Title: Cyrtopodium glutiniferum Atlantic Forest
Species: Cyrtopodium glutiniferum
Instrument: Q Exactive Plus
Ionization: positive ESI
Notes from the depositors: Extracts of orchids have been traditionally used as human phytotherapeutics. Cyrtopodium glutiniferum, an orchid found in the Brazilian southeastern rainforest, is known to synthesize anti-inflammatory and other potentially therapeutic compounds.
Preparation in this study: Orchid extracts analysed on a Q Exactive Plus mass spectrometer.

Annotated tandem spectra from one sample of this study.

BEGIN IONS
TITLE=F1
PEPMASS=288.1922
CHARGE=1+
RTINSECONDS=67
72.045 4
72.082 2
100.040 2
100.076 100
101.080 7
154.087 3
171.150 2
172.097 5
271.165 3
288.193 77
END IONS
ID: The ion is C13H26N3O4+.
Peaks:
- 72.045 C3H6NO+
- 100.076 C5H10NO+
- 172.097 C8H14NO3+
- 288.193 C13H26N3O4+ precursor

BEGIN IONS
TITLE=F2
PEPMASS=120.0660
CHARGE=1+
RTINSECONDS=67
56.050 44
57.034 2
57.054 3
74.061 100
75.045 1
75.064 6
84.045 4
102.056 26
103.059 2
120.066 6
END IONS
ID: The ion is C4H10NO3+. Possibly formed in the source.
Peaks:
- 56.050 C3H6N+ loss of CH2O2 + H2O
- 74.061 C3H8NO+ loss of CH2O2
- 102.056 C4H8NO2+ loss of H2O
- 120.066 C4H10NO3+ precursor

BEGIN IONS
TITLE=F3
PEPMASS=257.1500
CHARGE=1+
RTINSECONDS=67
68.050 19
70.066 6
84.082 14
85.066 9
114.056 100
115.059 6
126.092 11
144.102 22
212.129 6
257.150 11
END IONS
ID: Ion formula probably C12H21N2O4+.
Peaks:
- 68.050 C4H6N+
- 70.066 C4H8N+
- 84.082 C5H10N+
- 85.066 C5H9O+
- 114.056 C5H8NO2+
- 126.092 C7H12NO+
- 144.102 C7H14NO2+
- 212.129 C11H18NO3+ loss of CH3NO
- 257.150 C12H21N2O4+ precursor

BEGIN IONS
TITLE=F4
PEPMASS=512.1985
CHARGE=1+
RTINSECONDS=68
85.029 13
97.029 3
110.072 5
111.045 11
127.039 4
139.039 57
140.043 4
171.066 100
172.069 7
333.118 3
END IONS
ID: C20H34NO14+; most likely C20H30O14 as [M+NH4]+. No structure assigned.
Peaks:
- 85.029 C4H5O2+
- 111.045 C6H7O2+
- 139.039 C7H7O3+
- 171.066 C8H11O4+

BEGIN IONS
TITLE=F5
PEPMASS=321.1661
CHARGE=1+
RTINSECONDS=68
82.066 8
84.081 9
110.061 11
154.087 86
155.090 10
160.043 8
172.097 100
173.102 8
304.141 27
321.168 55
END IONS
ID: The ion is C13H25N2O7+.
Peaks:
- 82.066 C5H8N+
- 84.081 C5H10N+
- 110.061 C6H8NO+
- 154.087 C8H12NO2+
- 172.097 C8H14NO3+
- 304.141 C13H22NO7+ loss of NH3
- 321.168 C13H25N2O7+ precursor

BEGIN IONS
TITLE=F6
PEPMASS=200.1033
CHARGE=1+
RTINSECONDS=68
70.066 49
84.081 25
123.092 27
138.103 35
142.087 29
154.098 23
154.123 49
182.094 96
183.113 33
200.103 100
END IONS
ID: The ion is C8H14N3O3+.
Peaks:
- 70.066 C4H8N+
- 84.081 C5H10N+
- 123.092 C7H11N2+ loss of CH3NO3
- 138.103 C7H12N3+ loss of CH2O3
- 142.087 C7H12NO2+ loss of CH2N2O
- 154.098 C7H12N3O+ loss of CH2O2
- 182.094 C8H12N3O2+ loss of H2O
- 200.103 C8H14N3O3+ precursor

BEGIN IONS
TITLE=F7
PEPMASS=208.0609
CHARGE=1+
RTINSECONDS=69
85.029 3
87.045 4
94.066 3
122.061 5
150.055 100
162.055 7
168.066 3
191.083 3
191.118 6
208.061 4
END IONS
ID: The ion is C10H10NO4+.
Peaks:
- 122.061 C7H8NO+ loss of C3H2O3
- 150.055 C8H8NO2+ loss of C2H2O2
- 162.055 C9H8NO2+ loss of CH2O2
- 208.061 C10H10NO4+ precursor

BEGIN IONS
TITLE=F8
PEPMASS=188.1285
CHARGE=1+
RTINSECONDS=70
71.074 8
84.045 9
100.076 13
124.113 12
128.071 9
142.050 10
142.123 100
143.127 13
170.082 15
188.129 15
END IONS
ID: C9H18NO3+; most likely C9H17NO3 as [M+H]+. No structure assigned.
Ranked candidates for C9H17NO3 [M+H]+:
- CC(=O)C(C)NC(C(=O)O)C(C)C (in silico): 0.15
- CCC(=O)CNC(C(=O)O)C(C)C (in silico): 0.05
- not listed: 0.80
Peaks:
- 84.045 C4H6NO+
- 100.076 C5H10NO+ loss of C4H8O2
- 124.113 C8H14N+ loss of CH2O2 + H2O
- 128.071 C6H10NO2+ loss of C3H8O
- 142.123 C8H16NO+ loss of CH2O2
- 188.129 C9H18NO3+ precursor

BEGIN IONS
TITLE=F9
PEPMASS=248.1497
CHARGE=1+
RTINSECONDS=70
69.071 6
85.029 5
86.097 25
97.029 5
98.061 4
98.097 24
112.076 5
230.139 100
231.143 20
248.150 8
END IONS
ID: C11H22NO5+; most likely C11H21NO5 as [M+H]+. No structure assigned.
Ranked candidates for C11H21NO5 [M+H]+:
- OCC1OC(O)(CN2CCCCC2)C(O)C1O: 0.12
- 2-(hydroxymethyl)-6-piperidin-1-yloxane-3,4,5-triol, OCC1OC(N2CCCCC2)C(O)C(O)C1O: 0.05
- not listed: 0.83
Peaks:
- 69.071 C5H9+
- 85.029 C4H5O2+
- 86.097 C5H12N+
- 97.029 C5H5O2+
- 98.061 C5H8NO+
- 98.097 C6H12N+
- 112.076 C6H10NO+
- 230.139 C11H20NO4+ loss of H2O
- 248.150 C11H22NO5+ precursor

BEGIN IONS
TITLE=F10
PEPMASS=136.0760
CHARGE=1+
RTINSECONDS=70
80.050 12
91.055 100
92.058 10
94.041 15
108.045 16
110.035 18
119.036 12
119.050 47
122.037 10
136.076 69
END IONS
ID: The ion is C8H10NO+.
Peaks:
- 80.050 C5H6N+ loss of C3H4O
- 91.055 C7H7+ loss of CH3NO
- 94.041 C6H6O+•
- 108.045 C6H6NO+ loss of C2H4
- 119.050 C8H7O+ loss of NH3
- 136.076 C8H10NO+ precursor

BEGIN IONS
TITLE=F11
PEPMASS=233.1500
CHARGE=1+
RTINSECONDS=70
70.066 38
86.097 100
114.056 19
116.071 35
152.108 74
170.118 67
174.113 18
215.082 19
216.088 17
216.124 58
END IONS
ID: The ion is C10H21N2O4+.
Peaks:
- 70.066 C4H8N+
- 86.097 C5H12N+
- 114.056 C5H8NO2+
- 116.071 C5H10NO2+
- 152.108 C9H14NO+ loss of CH7NO3
- 170.118 C9H16NO2+ loss of CH5NO2
- 174.113 C8H16NO3+ loss of C2H5NO
- 216.124 C10H18NO4+ loss of NH3

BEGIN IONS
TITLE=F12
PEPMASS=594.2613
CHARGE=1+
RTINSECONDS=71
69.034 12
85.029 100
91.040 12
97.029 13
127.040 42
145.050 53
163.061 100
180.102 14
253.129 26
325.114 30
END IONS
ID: C22H44NO17+; most likely C22H40O17 as [M+NH4]+. No structure assigned.
Peaks:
- 69.034 C4H5O+
- 85.029 C4H5O2+
- 91.040 C3H7O3+
- 97.029 C5H5O2+
- 127.040 C6H7O3+
- 145.050 C6H9O4+
- 163.061 C6H11O5+
- 180.102 C10H14NO2+
- 253.129 C10H21O7+
- 325.114 C12H21O10+
